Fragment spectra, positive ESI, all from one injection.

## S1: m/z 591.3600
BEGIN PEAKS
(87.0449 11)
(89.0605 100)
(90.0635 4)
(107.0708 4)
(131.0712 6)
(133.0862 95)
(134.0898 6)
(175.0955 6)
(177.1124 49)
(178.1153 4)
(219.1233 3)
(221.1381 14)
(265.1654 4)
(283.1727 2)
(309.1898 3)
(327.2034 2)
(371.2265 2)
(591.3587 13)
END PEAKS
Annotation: Neutral formula C26H54O14 ([M+H]+); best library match HO-PEG13-OH, SMILES O(CCOCCO)CCOCCOCCOCCOCCOCCOCCOCCOCCOCCOCCO. Regioisomers cannot be ruled out by MS2. Elutes at 156 s.
Fragment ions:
  87.0449 C4H7O2+
  89.0605 C4H9O2+
  131.0712 C6H11O3+
  133.0862 C6H13O3+
  177.1124 C8H17O4+
  221.1381 C10H21O5+
  265.1654 C12H25O6+
  591.3587 C26H55O14+ precursor

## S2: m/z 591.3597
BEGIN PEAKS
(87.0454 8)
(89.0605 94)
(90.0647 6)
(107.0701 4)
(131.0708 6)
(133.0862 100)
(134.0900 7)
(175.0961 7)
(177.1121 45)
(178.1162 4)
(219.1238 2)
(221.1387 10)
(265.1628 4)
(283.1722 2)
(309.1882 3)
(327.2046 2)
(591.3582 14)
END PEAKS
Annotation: C26H54O14, seen as [M+H]+. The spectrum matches HO-PEG13-OH, C(COCCOCCOCCOCCOCCO)OCCOCCOCCOCCOCCOCCOCCO (MSI level 2). Elutes at 157 s.
Fragment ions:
  87.0454 C4H7O2+
  89.0605 C4H9O2+
  131.0708 C6H11O3+
  133.0862 C6H13O3+
  177.1121 C8H17O4+
  221.1387 C10H21O5+
  591.3582 C26H55O14+ precursor

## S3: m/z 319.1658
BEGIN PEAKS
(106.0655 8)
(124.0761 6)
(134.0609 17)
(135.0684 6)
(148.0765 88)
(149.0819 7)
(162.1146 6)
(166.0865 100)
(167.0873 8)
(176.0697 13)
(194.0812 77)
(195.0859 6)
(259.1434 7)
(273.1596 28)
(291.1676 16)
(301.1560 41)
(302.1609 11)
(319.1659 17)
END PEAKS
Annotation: C17H23N2O4+; most likely C17H22N2O4 as [M+H]+. No structure assigned. (p = 0.95). Elutes at 167 s.
Fragment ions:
  106.0655 C7H8N+
  124.0761 C7H10NO+
  134.0609 C8H8NO+
  148.0765 C9H10NO+
  166.0865 C9H12NO2+
  194.0812 C10H12NO3+
  273.1596 C16H21N2O2+ loss of CH2O2
  301.1560 C17H21N2O3+ loss of H2O
  319.1659 C17H23N2O4+ precursor

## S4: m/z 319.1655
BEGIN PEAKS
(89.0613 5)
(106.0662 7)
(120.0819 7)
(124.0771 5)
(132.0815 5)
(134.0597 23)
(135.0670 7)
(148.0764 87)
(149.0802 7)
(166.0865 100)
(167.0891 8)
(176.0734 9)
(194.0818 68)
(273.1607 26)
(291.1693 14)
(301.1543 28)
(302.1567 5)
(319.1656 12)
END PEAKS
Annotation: C17H23N2O4+; most likely C17H22N2O4 as [M+H]+. No structure assigned. (p = 0.95). Elutes at 168 s.
Fragment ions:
  106.0662 C7H8N+
  120.0819 C8H10N+
  124.0771 C7H10NO+
  132.0815 C9H10N+
  134.0597 C8H8NO+
  148.0764 C9H10NO+
  166.0865 C9H12NO2+
  194.0818 C10H12NO3+
  273.1607 C16H21N2O2+ loss of CH2O2
  319.1656 C17H23N2O4+ precursor

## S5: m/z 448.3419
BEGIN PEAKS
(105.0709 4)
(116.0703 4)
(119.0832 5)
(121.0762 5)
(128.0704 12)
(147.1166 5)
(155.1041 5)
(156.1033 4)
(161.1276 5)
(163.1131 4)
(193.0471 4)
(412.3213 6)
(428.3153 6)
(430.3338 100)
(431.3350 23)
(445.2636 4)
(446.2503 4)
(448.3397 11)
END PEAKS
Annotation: Composition C27H46NO4+; not identified further. (p = 0.96). Elutes at 185 s.
Fragment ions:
  128.0704 C6H10NO2+
  147.1166 C11H15+
  156.1033 C8H14NO2+
  412.3213 C27H42NO2+ loss of 2 H2O
  430.3338 C27H44NO3+ loss of H2O
  448.3397 C27H46NO4+ precursor

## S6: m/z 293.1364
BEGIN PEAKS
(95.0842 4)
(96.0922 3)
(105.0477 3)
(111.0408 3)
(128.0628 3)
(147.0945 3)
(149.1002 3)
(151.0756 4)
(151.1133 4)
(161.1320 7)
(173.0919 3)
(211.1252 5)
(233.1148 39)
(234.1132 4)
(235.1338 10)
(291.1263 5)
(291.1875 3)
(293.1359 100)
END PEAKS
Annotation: Composition C14H22NaO5+; not identified further. (p = 0.92). Elutes at 186 s.
Fragment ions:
  151.0756 C9H11O2+
  151.1133 C10H15O+
  233.1148 C12H18NaO3+ loss of C2H4O2
  235.1338 C14H19O3+ loss of H3NaO2
  293.1359 C14H22NaO5+ precursor

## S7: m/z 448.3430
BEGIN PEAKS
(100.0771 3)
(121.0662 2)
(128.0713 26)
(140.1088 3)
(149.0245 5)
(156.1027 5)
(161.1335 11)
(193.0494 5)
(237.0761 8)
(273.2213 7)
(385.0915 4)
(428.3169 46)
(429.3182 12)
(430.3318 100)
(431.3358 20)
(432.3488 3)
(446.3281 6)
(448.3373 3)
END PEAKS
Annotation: Composition C27H46NO4+; not identified further. Likely class: Steroids and steroid derivatives. (p = 1.00). Elutes at 191 s.
Fragment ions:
  128.0713 C6H10NO2+
  149.0245 C8H5O3+
  156.1027 C8H14NO2+
  161.1335 C12H17+
  193.0494 C10H9O4+
  273.2213 C19H29O+
  430.3318 C27H44NO3+ loss of H2O

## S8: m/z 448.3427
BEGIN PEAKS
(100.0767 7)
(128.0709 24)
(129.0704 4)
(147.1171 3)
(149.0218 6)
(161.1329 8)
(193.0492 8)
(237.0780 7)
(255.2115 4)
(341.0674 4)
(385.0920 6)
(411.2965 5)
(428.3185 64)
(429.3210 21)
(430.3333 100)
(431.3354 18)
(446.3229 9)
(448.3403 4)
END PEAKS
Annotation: Composition C27H46NO4+; not identified further. Likely class: Steroids and steroid derivatives. (p = 1.00). Elutes at 192 s.
Fragment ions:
  100.0767 C5H10NO+
  128.0709 C6H10NO2+
  129.0704 C10H9+
  161.1329 C12H17+
  193.0492 C10H9O4+
  430.3333 C27H44NO3+ loss of H2O
  448.3403 C27H46NO4+ precursor

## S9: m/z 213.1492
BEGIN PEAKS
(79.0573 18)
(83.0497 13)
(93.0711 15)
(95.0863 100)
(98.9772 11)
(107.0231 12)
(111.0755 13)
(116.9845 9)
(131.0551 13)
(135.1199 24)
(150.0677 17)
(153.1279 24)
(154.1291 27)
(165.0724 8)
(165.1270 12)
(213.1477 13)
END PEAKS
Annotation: Composition C12H21O3+; not identified further. (p = 0.96). Elutes at 192 s.
Structure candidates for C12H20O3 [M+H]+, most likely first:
  CC(=O)OC1CC2(C)CCC1C(C)(C)O2 0.10
  2-Acetoxy-1,8-cineole, (+)-endo-, CC(=O)OC1CC2CCC1(C)OC2(C)C 0.06
  Vulgarole, CC(=O)OC1C(O)C2CCC1(C)C2(C)C 0.05
  other 0.79
Fragment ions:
  83.0497 C5H7O+
  93.0711 C7H9+
  95.0863 C7H11+
  153.1279 C10H17O+ loss of C2H4O2
  165.1270 C11H17O+ loss of CH4O2
  213.1477 C12H21O3+ precursor

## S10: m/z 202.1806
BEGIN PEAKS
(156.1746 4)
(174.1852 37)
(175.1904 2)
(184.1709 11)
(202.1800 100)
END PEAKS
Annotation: C11H24NO2+; most likely C11H23NO2 as [M+H]+. No structure assigned. (p = 0.97). Elutes at 196 s.
Structure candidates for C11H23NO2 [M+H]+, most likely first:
  CCCCCCCCN(C=O)CCO (in silico) 0.18
  other 0.82
Fragment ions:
  156.1746 C10H22N+ loss of CH2O2
  174.1852 C10H24NO+ loss of CO
  184.1709 C11H22NO+ loss of H2O
  202.1800 C11H24NO2+ precursor

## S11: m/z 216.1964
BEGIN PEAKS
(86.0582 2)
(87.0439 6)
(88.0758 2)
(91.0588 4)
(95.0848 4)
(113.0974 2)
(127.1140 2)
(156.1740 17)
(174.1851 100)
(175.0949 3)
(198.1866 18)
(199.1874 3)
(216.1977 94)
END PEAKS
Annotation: C12H26NO2+; most likely C12H25NO2 as [M+H]+. No structure assigned. Likely class: Carboxylic acids and derivatives. (p = 0.99). Elutes at 202 s.
Structure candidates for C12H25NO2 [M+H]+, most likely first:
  CCCCCCCCN(CCO)C(C)=O (in silico) 0.20
  other 0.80
Fragment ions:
  87.0439 C4H7O2+
  174.1851 C10H24NO+ loss of C2H2O
  198.1866 C12H24NO+ loss of H2O
  216.1977 C12H26NO2+ precursor

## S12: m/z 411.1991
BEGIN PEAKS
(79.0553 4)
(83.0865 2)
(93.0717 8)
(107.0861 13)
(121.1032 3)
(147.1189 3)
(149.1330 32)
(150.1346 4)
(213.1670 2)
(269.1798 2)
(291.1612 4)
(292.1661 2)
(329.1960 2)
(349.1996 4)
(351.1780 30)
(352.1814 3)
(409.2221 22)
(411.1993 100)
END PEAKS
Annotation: C19H32NaO8+; most likely C19H32O8 as [M+Na]+. No structure assigned. (p = 0.96). Elutes at 229 s.
Fragment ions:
  79.0553 C6H7+
  83.0865 C6H11+
  107.0861 C8H11+
  149.1330 C11H17+
  291.1612 C17H23O4+
  349.1996 C18H30NaO5+ loss of CH2O3
  351.1780 C17H28NaO6+ loss of C2H4O2
  411.1993 C19H32NaO8+ precursor

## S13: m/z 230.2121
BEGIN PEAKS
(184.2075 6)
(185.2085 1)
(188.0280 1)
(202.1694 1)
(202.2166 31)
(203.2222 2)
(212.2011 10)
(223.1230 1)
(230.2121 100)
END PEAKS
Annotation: C13H28NO2+; most likely C13H27NO2 as [M+H]+. No structure assigned. (p = 0.98). Elutes at 233 s.
Fragment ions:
  184.2075 C12H26N+ loss of CH2O2
  202.2166 C12H28NO+ loss of CO
  212.2011 C13H26NO+ loss of H2O
  230.2121 C13H28NO2+ precursor

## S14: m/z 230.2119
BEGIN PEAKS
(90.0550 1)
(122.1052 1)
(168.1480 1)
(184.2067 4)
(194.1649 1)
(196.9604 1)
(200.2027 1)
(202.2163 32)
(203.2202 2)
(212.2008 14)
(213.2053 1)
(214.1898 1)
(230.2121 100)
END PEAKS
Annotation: C13H28NO2+; most likely C13H27NO2 as [M+H]+. No structure assigned. (p = 0.97). Elutes at 234 s.
Fragment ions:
  184.2067 C12H26N+ loss of CH2O2
  202.2163 C12H28NO+ loss of CO
  212.2008 C13H26NO+ loss of H2O
  230.2121 C13H28NO2+ precursor

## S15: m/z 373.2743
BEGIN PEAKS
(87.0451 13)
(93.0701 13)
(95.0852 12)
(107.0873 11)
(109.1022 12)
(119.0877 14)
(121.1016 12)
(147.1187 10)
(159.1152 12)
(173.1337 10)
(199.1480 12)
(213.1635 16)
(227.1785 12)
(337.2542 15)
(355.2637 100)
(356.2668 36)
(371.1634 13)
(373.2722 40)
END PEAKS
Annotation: Composition C24H37O3+; not identified further. Likely class: Steroids and steroid derivatives. (p = 1.00). Elutes at 234 s.
Fragment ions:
  87.0451 C4H7O2+
  93.0701 C7H9+
  95.0852 C7H11+
  109.1022 C8H13+
  121.1016 C9H13+
  173.1337 C13H17+
  199.1480 C15H19+
  337.2542 C24H33O+ loss of 2 H2O
  355.2637 C24H35O2+ loss of H2O
  373.2722 C24H37O3+ precursor

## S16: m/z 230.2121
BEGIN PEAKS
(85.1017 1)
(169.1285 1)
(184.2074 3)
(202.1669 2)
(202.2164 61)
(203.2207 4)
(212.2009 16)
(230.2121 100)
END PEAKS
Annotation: C13H28NO2+; most likely C13H27NO2 as [M+H]+. No structure assigned. (p = 0.97). Elutes at 234 s.
Fragment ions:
  184.2074 C12H26N+ loss of CH2O2
  202.2164 C12H28NO+ loss of CO
  212.2009 C13H26NO+ loss of H2O
  230.2121 C13H28NO2+ precursor

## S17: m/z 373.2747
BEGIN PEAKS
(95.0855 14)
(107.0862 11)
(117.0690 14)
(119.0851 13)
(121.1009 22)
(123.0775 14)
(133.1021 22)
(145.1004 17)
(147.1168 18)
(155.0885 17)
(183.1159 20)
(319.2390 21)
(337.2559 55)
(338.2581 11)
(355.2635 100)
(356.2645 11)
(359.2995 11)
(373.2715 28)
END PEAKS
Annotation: Composition C24H37O3+; not identified further. Likely class: Steroids and steroid derivatives. (p = 1.00). Elutes at 247 s.
Fragment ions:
  95.0855 C7H11+
  107.0862 C8H11+
  119.0851 C9H11+
  121.1009 C9H13+
  133.1021 C10H13+
  147.1168 C11H15+
  355.2635 C24H35O2+ loss of H2O
  373.2715 C24H37O3+ precursor

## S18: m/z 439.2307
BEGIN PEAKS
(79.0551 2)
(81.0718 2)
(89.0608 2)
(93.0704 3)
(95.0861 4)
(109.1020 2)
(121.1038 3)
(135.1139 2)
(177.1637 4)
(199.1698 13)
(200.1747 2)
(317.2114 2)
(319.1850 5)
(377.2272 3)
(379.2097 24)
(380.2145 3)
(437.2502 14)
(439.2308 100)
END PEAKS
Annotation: C21H36NaO8+; most likely C21H36O8 as [M+Na]+. No structure assigned. Likely class: Carboxylic acids and derivatives. (p = 0.97). Elutes at 256 s.
Fragment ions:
  79.0551 C6H7+
  89.0608 C4H9O2+
  93.0704 C7H9+
  95.0861 C7H11+
  109.1020 C8H13+
  177.1637 C13H21+
  199.1698 C12H23O2+
  317.2114 C20H29O3+
  379.2097 C19H32NaO6+ loss of C2H4O2
  439.2308 C21H36NaO8+ precursor

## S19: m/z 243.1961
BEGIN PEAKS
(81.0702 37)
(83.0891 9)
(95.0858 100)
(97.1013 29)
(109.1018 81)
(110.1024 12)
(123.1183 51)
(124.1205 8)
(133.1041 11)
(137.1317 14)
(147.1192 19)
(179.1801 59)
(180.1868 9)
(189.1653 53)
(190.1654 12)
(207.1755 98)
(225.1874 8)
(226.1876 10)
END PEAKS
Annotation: C14H27O3+; most likely C14H26O3 as [M+H]+. No structure assigned. (p = 0.96). Elutes at 257 s.
Fragment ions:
  81.0702 C6H9+
  95.0858 C7H11+
  97.1013 C7H13+
  109.1018 C8H13+
  179.1801 C13H23+ loss of CH2O2 + H2O
  189.1653 C14H21+ loss of 3 H2O
  207.1755 C14H23O+ loss of 2 H2O

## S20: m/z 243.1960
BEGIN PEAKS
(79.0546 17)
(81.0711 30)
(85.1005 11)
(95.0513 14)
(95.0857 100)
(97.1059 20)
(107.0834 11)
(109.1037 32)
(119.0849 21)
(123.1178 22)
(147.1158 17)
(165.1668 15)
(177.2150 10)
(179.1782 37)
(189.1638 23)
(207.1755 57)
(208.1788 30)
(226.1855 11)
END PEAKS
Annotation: Composition C14H27O3+; not identified further. This ion alone may not settle the call. (p = 0.98). Elutes at 258 s.
Fragment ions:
  79.0546 C6H7+
  81.0711 C6H9+
  85.1005 C6H13+
  95.0857 C7H11+
  123.1178 C9H15+
  189.1638 C14H21+ loss of 3 H2O
  207.1755 C14H23O+ loss of 2 H2O

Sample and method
Organism or sample type: Homo sapiens
MS platform: maXis
Material: feces (swab extract)
Extract: 90% ethanol
Dataset: AMG 500 09202016
Tags: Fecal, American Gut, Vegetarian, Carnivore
